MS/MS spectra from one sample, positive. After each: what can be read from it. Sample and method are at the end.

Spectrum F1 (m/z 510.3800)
strong (>30%): 69.0702 [C5H9+] 81.0701 [C6H9+] 93.0700 [C7H9+] 95.0855 [C7H11+] 105.0698 [C8H9+] 107.0856 [C8H11+] 109.1012 [C8H13+] 119.0856 [C9H11+] 121.1012 123.1169 [C9H15+] 125.0960 [C8H13O+] 133.1011 [C10H13+] 135.1168 [C10H15+] 145.1014 [C11H13+] 147.1169 [C11H15+] 149.0962 [C10H13O+] 149.1325 [C11H17+] 159.1169 [C12H15+] 161.1328 [C12H17+] 165.0912 [C10H13O2+] 167.1065 [C10H15O2+] 179.0703 [C10H11O3+] 205.1229 [C13H17O2+] 253.1946 [C19H25+] 255.2109 [C19H27+] 421.3111 [C29H41O2+ loss of H11NO4] 439.3207 [C29H43O3+ loss of H9NO3] 457.3339 [C29H45O4+ loss of 2 H2O + NH3]
medium (5-30%): 83.0857 [C6H11+] 85.0650 [C5H9O+] 111.0806 [C7H11O+] 163.0753 [C10H11O2+] 171.1169 [C13H15+] 173.1326 [C13H17+] 175.1482 [C13H19+] 440.3254
Assignment: Ion C29H52NO6+, likely [M+NH4]+ of C29H48O6; structure open. Likely class: Steroids and steroid derivatives. RT 4.4 min.

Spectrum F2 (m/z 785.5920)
strong (>30%): 357.2789 [C24H37O2+]
medium (5-30%): 81.0700 [C6H9+] 95.0855 [C7H11+] 107.0855 [C8H11+] 121.1011 133.1011 [C10H13+] 135.1167 [C10H15+] 147.1168 [C11H15+] 149.1325 [C11H17+] 161.1325 [C12H17+] 175.1481 [C13H19+] 189.1636 [C14H21+] 215.1796 [C16H23+] 221.1537 [C14H21O2+] 247.1692 [C16H23O2+] 275.2001 [C18H27O2+] 339.2683 [C24H35O+] 358.2822
weak (<5%): 109.1012 [C8H13+] 163.1481 [C12H19+] 181.1224 [C11H17O2+] 195.1379 [C12H19O2+] 201.1636 [C15H21+]
Assignment: The ion is C48H81O8+. Likely class: Steroids and steroid derivatives. RT 4.4 min.
Candidates for C24H40O4 [2M+H]+, with the chance of each: 30% Hyodeoxycholic acid, CC(CCC(=O)O)C1CCC2C3CC(O)C4CC(O)CCC4(C)C3CCC12C; 12% ChenoDeoxyCholic acid, CC(CCC(=O)O)C1CCC2C3C(O)CC4CC(O)CCC4(C)C3CCC12C; 4% CC(CCC(=O)O)C1CCC2C3CCC4CC(O)CCC4(C)C3C(O)CC12C; 54% not listed

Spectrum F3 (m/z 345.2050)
strong (>30%): 187.1117 [C13H15O+] 267.1741 [C19H23O+ loss of C2H6O3]
medium (5-30%): 188.1150 225.1275 [C16H17O+] 268.1774 327.1952 [C21H27O3+ loss of H2O] 328.1985
weak (<5%): 173.0962 [C12H13O+] 226.1310
Assignment: Ion C21H29O4+, likely [M+H]+ of C21H28O4; structure open. Likely class: Prenol lipids. RT 4.6 min.
Candidates for C21H28O4 [M+H]+, with the chance of each: 14% COC(=O)C1(C)CCCC2(C)c3ccc(C(C)C)cc3C(=O)C(O)C12; 6% Methyl 15-hydroxy-7-oxodehydroabietate, COC(=O)C1(C)CCCC2(C)c3ccc(C(C)(C)O)cc3C(=O)CC12; 80% not listed

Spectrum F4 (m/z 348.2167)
strong (>30%): 203.1066 [C13H15O2+] 285.1844 [C19H25O2+ loss of CH5NO2]
medium (5-30%): 81.0701 [C6H9+] 95.0856 [C7H11+] 109.1012 [C8H13+] 135.1167 [C10H15+] 149.0961 [C10H13O+] 157.1013 [C12H13+] 189.0910 [C12H13O2+] 204.1102 215.1068 [C14H15O2+] 239.1794 [C18H23+] 255.2105 [C19H27+ loss of CH3NO4] 286.1876 329.2475 331.1893 [C20H27O4+ loss of NH3] 348.2183 [precursor]
weak (<5%): 107.0855 [C8H11+] 121.1011 143.0855 [C11H11+] 161.1325 [C12H17+] 163.0748 [C10H11O2+]
Assignment: Ion C20H30NO4+, likely [M+NH4]+ of C20H26O4; structure open. Likely class: Prenol lipids. RT 4.5 min.
Candidates for C20H26O4 [M+NH4]+, with the chance of each: 36% CC(C(=O)O)c1ccc2c(c1)CCC1C(C)(C(=O)O)CCCC21C; 64% not listed

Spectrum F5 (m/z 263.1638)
strong (>30%): 149.0962 [C10H13O+]
medium (5-30%): 127.0754 [C7H11O2+] 150.0996 245.1536 [C16H21O2+ loss of H2O]
weak (<5%): 137.0961 [C9H13O+] 201.1274 [C14H17O+ loss of C2H6O2]
Assignment: The ion is C16H23O3+. RT 4.3 min.

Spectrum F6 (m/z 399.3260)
strong (>30%): 69.0702 [C5H9+] 81.0701 [C6H9+] 93.0699 [C7H9+] 95.0856 [C7H11+] 105.0699 [C8H9+] 107.0855 [C8H11+] 109.1012 [C8H13+] 119.0855 [C9H11+] 121.1012 133.1012 [C10H13+] 135.1168 [C10H15+] 145.1012 [C11H13+] 147.1169 [C11H15+] 149.1326 [C11H17+] 159.1169 [C12H15+] 161.1326 [C12H17+] 173.1325 [C13H17+] 175.1482 [C13H19+] 339.2686 [C24H35O+ loss of C3H8O] 357.2791 [C24H37O2+ loss of C3H6] 358.2827 381.3163 [C27H41O+ loss of H2O] 382.3198 399.3276 [precursor]
medium (5-30%): 67.0546 [C5H7+] 123.1167 [C9H15+] 131.0854 [C10H11+] 163.1484 [C12H19+] 187.1483 [C14H19+] 199.1481 [C15H19+] 201.1637 [C15H21+] 213.1637 [C16H21+] 215.1795 [C16H23+] 253.1949 [C19H25+] 255.2108 [C19H27+] 363.3045 [C27H39+ loss of 2 H2O]
Assignment: The ion is C27H43O2+. RT 4.4 min.

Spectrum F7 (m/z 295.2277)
strong (>30%): 55.0547 [C4H7+] 67.0546 [C5H7+] 69.0703 [C5H9+] 71.0858 [C5H11+] 79.0545 [C6H7+] 81.0701 [C6H9+] 83.0856 [C6H11+] 93.0699 [C7H9+] 95.0856 [C7H11+] 97.1012 [C7H13+] 99.0805 [C6H11O+] 107.0856 [C8H11+] 109.1012 [C8H13+] 121.1011 125.0961 [C8H13O+] 133.1009 [C10H13+] 135.1168 [C10H15+] 151.1119 [C10H15O+] 277.2159 [C18H29O2+ loss of H2O] 295.2261 [precursor]
medium (5-30%): 57.0704 [C4H9+] 85.0286 [C4H5O2+] 91.0542 [C7H7+] 105.0699 [C8H9+] 111.0803 [C7H11O+] 119.0857 [C9H11+] 123.1166 [C9H15+] 145.1007 [C11H13+] 147.1169 [C11H15+] 149.1327 [C11H17+] 161.1326 [C12H17+] 163.1117 [C11H15O+] 189.1120 221.1170 232.1226 259.2050 [C18H27O+ loss of 2 H2O]
Assignment: Ion formula probably C18H31O3+. RT 4.8 min.

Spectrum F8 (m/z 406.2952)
strong (>30%): 147.1167 [C11H15+] 325.2522 [C23H33O+ loss of CH7NO3] 371.2581 [C24H35O3+ loss of H2O + NH3]
medium (5-30%): 145.1012 [C11H13+] 165.1273 [C11H17O+] 307.2413 [C23H31+ loss of CH9NO4] 326.2556 335.2365 [C24H31O+ loss of H9NO3] 353.2476 [C24H33O2+ loss of 2 H2O + NH3] 354.2509 372.2614 389.2686 [C24H37O4+ loss of NH3] 390.2719
weak (<5%): 161.1325 [C12H17+] 199.1480 [C15H19+] 213.1637 [C16H21+]
Assignment: Ion C24H40NO4+, likely [M+NH4]+ of C24H36O4; structure open. Likely class: Steroids and steroid derivatives. RT 4.8 min.
Candidates for C24H36O4 [M+NH4]+, with the chance of each: 45% 3,12-Diketocholanic acid, CC(CCC(=O)O)C1CCC2C3CCC4CC(=O)CCC4(C)C3CC(=O)C12C; 7% 3,7-Diketocholanic acid, CC(CCC(=O)O)C1CCC2C3C(=O)CC4CC(=O)CCC4(C)C3CCC12C; 48% not listed

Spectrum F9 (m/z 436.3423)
strong (>30%): 69.0703 [C5H9+] 81.0701 [C6H9+] 93.0700 [C7H9+] 95.0856 [C7H11+] 99.0803 [C6H11O+] 105.0699 [C8H9+] 107.0856 [C8H11+] 109.1012 [C8H13+] 119.0857 [C9H11+] 121.1012 123.1169 [C9H15+] 133.1012 [C10H13+] 135.1169 [C10H15+] 145.1013 [C11H13+] 147.1169 [C11H15+] 149.0962 [C10H13O+] 149.1326 [C11H17+] 157.1012 [C12H13+] 159.1168 [C12H15+] 161.1326 [C12H17+] 165.0915 [C10H13O2+] 171.1167 [C13H15+] 173.1324 [C13H17+] 175.1486 [C13H19+] 187.1479 [C14H19+] 199.1486 [C15H19+] 201.1641 [C15H21+] 213.1630 [C16H21+] 309.2570 [C23H33+] 355.2645 [C24H35O2+ loss of C2H11NO2] 373.2743 [C24H37O3+ loss of C2H9NO] 436.3424 [precursor]
medium (5-30%): 67.0546 [C5H7+] 83.0857 [C6H11+] 356.2674 399.3270
Assignment: The ion is C26H46NO4+. Likely class: Steroids and steroid derivatives. RT 4.7 min.

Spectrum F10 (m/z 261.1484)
strong (>30%): 201.1273 [C14H17O+ loss of C2H4O2] 261.1484 [precursor]
medium (5-30%): 81.0701 [C6H9+] 95.0492 [C6H7O+] 95.0856 [C7H11+] 97.0648 [C6H9O+] 99.0441 [C5H7O2+] 105.0699 [C8H9+] 109.1012 [C8H13+] 119.0856 [C9H11+] 121.0647 [C8H9O+] 123.0805 [C8H11O+] 135.0804 [C9H11O+] 147.0805 [C10H11O+] 173.0962 [C12H13O+ loss of C4H8O2] 173.1325 [C13H17+ loss of C3H4O3] 183.1169 [C14H15+ loss of C2H6O3] 197.1322 [C15H17+ loss of CH2O2 + H2O] 202.1308 215.1433 [C15H19O+ loss of CH2O2] 216.1272 225.1320 237.1420 243.1379 [C16H19O2+ loss of H2O]
weak (<5%): 67.0547 [C5H7+] 93.0699 [C7H9+] 107.0856 [C8H11+] 133.1012 [C10H13+] 145.1012 [C11H13+] 147.1167 [C11H15+] 157.1011 [C12H13+] 159.1167 [C12H15+] 177.0852 187.1118 [C13H15O+ loss of C3H6O2] 199.1120 [C14H15O+ loss of C2H6O2] 244.1409
Assignment: The ion is C16H21O3+. RT 4.7 min.

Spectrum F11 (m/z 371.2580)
strong (>30%): 145.1011 [C11H13+] 147.1167 [C11H15+] 325.2522 [C23H33O+ loss of CH2O2] 371.2581 [precursor]
medium (5-30%): 95.0854 [C7H11+] 105.0698 [C8H9+] 107.0855 [C8H11+] 119.0855 [C9H11+] 133.1011 [C10H13+] 148.1200 159.1167 [C12H15+] 161.1324 [C12H17+] 165.1273 [C11H17O+] 197.1324 [C15H17+] 199.1479 [C15H19+] 211.1482 [C16H19+] 213.1636 [C16H21+] 243.1373 [C16H19O2+] 268.2630 307.2411 [C23H31+ loss of CH2O2 + H2O] 326.2557 335.2363 [C24H31O+ loss of 2 H2O] 353.2474 [C24H33O2+ loss of H2O] 354.2509
weak (<5%): 81.0699 [C6H9+] 109.1012 [C8H13+] 121.1011 157.1010 [C12H13+] 308.2448
Assignment: The ion is C24H35O3+. Likely class: Steroids and steroid derivatives. RT 4.8 min.

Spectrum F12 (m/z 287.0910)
strong (>30%): 147.0440 [C9H7O2+] 167.0339 [C8H7O4+] 287.0910 [precursor]
medium (5-30%): 148.0474 168.0372
weak (<5%): 119.0491 [C8H7O+] 185.0443
Assignment: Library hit: Sakuranetin; C16H14O5; [M+H]+; COc1cc(O)c2c(c1)OC(c1ccc(O)cc1)CC2=O. RT 4.4 min.

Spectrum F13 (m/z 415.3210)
strong (>30%): 95.0855 [C7H11+] 159.1168 [C12H15+] 397.3102 [C27H41O2+ loss of H2O] 398.3136
medium (5-30%): 81.0709 [C6H9+] 93.0699 [C7H9+] 97.1012 [C7H13+] 105.0699 [C8H9+] 107.0855 [C8H11+] 109.1012 [C8H13+] 119.0855 [C9H11+] 121.1011 123.1167 [C9H15+] 131.0855 [C10H11+] 133.1010 [C10H13+] 135.1167 [C10H15+] 145.1012 [C11H13+] 147.1168 [C11H15+] 149.1326 [C11H17+] 161.1325 [C12H17+] 163.1482 [C12H19+] 173.1325 [C13H17+] 175.1481 [C13H19+] 185.1325 [C14H17+] 187.1482 [C14H19+] 199.1480 [C15H19+] 201.1638 [C15H21+] 213.1636 [C16H21+] 215.1796 [C16H23+] 227.1796 [C17H23+] 235.1692 [C15H23O2+] 237.1848 [C15H25O2+] 241.1949 [C18H25+] 255.2104 [C19H27+] 379.2995 [C27H39O+ loss of 2 H2O] 415.3213 [precursor]
Assignment: The ion is C27H43O3+. Likely class: Steroids and steroid derivatives. RT 4.8 min.

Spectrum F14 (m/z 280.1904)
strong (>30%): 149.0962 [C10H13O+] 245.1536 [C16H21O2+ loss of H2O + NH3]
medium (5-30%): 127.0754 [C7H11O2+] 137.0961 [C9H13O+] 150.0995 246.1570
weak (<5%): 263.1639 [C16H23O3+ loss of NH3]
Assignment: The ion is C16H26NO3+. RT 4.3 min.

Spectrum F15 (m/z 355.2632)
strong (>30%): 145.1012 [C11H13+] 309.2569 [C23H33+ loss of CH2O2] 355.2634 [precursor]
medium (5-30%): 81.0700 [C6H9+] 95.0856 [C7H11+] 107.0856 [C8H11+] 109.1012 [C8H13+] 121.1011 135.1167 [C10H15+] 146.1049 147.1167 [C11H15+] 149.1326 [C11H17+] 159.1169 [C12H15+] 161.1326 [C12H17+] 199.1481 [C15H19+] 201.1638 [C15H21+] 213.1639 [C16H21+] 215.1798 [C16H23+] 245.1537 [C16H21O2+] 310.2602 337.2522 [C24H33O+ loss of H2O]
weak (<5%): 93.0701 [C7H9+] 105.0699 [C8H9+] 119.0855 [C9H11+] 133.1011 [C10H13+] 163.1477 [C12H19+] 173.1322 [C13H17+] 185.1326 [C14H17+] 227.1792 [C17H23+] 259.1686 [C17H23O2+ loss of C7H12] 319.2412 [C24H31+ loss of 2 H2O] 338.2565
Assignment: The ion is C24H35O2+. Possibly formed in the source. RT 4.7 min.

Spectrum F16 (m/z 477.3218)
strong (>30%): 69.0702 [C5H9+] 81.0701 [C6H9+] 93.0698 [C7H9+] 95.0856 [C7H11+] 97.1011 [C7H13+] 105.0699 [C8H9+] 107.0856 [C8H11+] 109.1012 [C8H13+] 119.0855 [C9H11+] 121.1012 123.1167 [C9H15+] 125.0962 [C8H13O+] 133.1012 [C10H13+] 135.1163 [C10H15+] 145.1014 [C11H13+] 147.1170 [C11H15+] 149.0962 [C10H13O+] 157.1011 [C12H13+] 159.1168 [C12H15+] 161.1325 [C12H17+] 165.0910 [C10H13O2+] 171.1166 [C13H15+] 189.1275 [C13H17O+] 395.2957 [C27H39O2+ loss of CH6O4] 423.2866 [C28H39O3+ loss of 3 H2O] 441.2955 442.2990
medium (5-30%): 67.0546 [C5H7+] 83.0857 [C6H11+] 143.0854 [C11H11+] 149.1324 [C11H17+] 173.1321 [C13H17+] 253.1958 [C19H25+] 297.1833 447.3462 459.3102 [C28H43O5+ loss of H2O]
Assignment: The ion is C28H45O6+. RT 4.4 min.

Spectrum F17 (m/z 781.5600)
strong (>30%): 159.1169 [C12H15+] 355.2634 [C24H35O2+] 373.2739 [C24H37O3+] 391.2843 [C24H39O4+]
medium (5-30%): 81.0700 [C6H9+] 105.0699 [C8H9+] 133.1011 [C10H13+] 145.1012 [C11H13+] 147.1167 [C11H15+] 161.1325 [C12H17+] 173.1326 [C13H17+] 199.1481 [C15H19+] 213.1638 [C16H21+] 319.2417 [C24H31+] 337.2523 [C24H33O+] 356.2666 374.2771 392.2877
weak (<5%): 107.0855 [C8H11+] 131.0855 [C10H11+]
Assignment: The ion is C48H77O8+. Likely class: Steroids and steroid derivatives. RT 4.6 min.

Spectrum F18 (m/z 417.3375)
strong (>30%): 81.0700 [C6H9+] 95.0855 [C7H11+] 107.0855 [C8H11+] 109.1012 [C8H13+] 135.1167 [C10H15+] 147.1167 [C11H15+] 161.1325 [C12H17+] 357.2789 [C24H37O2+ loss of C3H8O] 358.2822 399.3262 [C27H43O2+ loss of H2O]
medium (5-30%): 67.0545 [C5H7+] 93.0699 [C7H9+] 105.0698 [C8H9+] 119.0855 [C9H11+] 121.1011 123.1167 [C9H15+] 133.1010 [C10H13+] 145.1012 [C11H13+] 149.1325 [C11H17+] 159.1169 [C12H15+] 163.1483 [C12H19+] 173.1324 [C13H17+] 175.1482 [C13H19+] 187.1480 [C14H19+] 189.1638 [C14H21+] 199.1482 [C15H19+] 201.1636 [C15H21+] 213.1636 [C16H21+] 215.1796 [C16H23+] 221.1536 [C14H21O2+] 253.1946 255.2107 [C19H27+] 375.2896 [C24H39O3+ loss of C3H6] 381.3158 [C27H41O+ loss of 2 H2O] 400.3325 417.3387 [precursor]
Assignment: The ion is C27H45O3+. RT 4.4 min.

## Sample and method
Species: Rattus norvegicus
MS platform: Q Exactive
This injection: material: feces
Data set: ONR RatStudy
Keywords: Sleep Deprivation
MassIVE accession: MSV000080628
